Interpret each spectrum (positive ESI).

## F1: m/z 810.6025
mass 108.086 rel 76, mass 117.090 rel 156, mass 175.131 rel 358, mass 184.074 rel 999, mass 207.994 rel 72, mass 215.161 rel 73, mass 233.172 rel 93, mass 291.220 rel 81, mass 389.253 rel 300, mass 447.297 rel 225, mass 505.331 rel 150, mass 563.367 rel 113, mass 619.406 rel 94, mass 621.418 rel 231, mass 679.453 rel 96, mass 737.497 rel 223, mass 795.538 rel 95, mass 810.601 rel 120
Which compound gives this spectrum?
phosphatidylcholine; PC 38:4; C46H84NO8P; [M+H]+. tR 585 s.
Peak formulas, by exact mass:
m/z 117.090 C6H13O2+
m/z 184.074 C5H15NO4P+
m/z 621.418 C35H60NO6P+•
m/z 810.601 C46H85NO8P+ (precursor)

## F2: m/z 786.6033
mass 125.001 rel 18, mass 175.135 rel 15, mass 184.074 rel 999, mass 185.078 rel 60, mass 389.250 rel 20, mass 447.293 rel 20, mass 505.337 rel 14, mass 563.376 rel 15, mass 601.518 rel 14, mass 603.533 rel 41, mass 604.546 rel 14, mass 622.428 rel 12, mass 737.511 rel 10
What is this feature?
Fragments are those of a phosphatidylcholine. Mass fits PC 36:2, C44H84NO8P, as [M+H]+. tR 574 s.
Peak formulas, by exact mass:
m/z 184.074 C5H15NO4P+
m/z 603.533 C39H71O4+

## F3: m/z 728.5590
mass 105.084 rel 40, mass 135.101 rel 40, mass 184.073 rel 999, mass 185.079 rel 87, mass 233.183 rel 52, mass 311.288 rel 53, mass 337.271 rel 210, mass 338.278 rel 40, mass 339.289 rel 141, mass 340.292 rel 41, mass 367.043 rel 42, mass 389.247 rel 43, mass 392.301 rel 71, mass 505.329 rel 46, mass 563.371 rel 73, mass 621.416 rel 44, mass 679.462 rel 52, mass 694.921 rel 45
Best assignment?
Tentative composition C41H79NO7P+. Class: Glycerophospholipids. tR 557 s.
Peak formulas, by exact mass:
m/z 184.073 C5H15NO4P+
m/z 339.289 C21H39O3+
m/z 505.329 C26H50O7P+

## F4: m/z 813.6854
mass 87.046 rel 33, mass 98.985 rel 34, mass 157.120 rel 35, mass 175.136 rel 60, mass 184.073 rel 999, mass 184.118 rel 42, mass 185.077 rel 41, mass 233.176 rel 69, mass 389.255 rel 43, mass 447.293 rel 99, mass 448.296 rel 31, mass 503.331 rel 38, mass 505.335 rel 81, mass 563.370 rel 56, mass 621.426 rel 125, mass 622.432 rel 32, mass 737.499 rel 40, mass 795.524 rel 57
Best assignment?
Fragments are those of a sphingomyelin. Mass fits SM 42:2;O2, C47H93N2O6P, as [M+H]+. Only the total of carbons and double bonds is known. tR 583 s.
Peak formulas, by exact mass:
m/z 184.073 C5H15NO4P+
m/z 389.255 C19H38N2O4P+

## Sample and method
Mass spectrometer: maXis
Run details: a blank or control run
Study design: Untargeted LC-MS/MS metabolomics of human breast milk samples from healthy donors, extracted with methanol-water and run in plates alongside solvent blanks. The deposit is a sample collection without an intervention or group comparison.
Tags: breast milk, GNPS, SEED CMI
MassIVE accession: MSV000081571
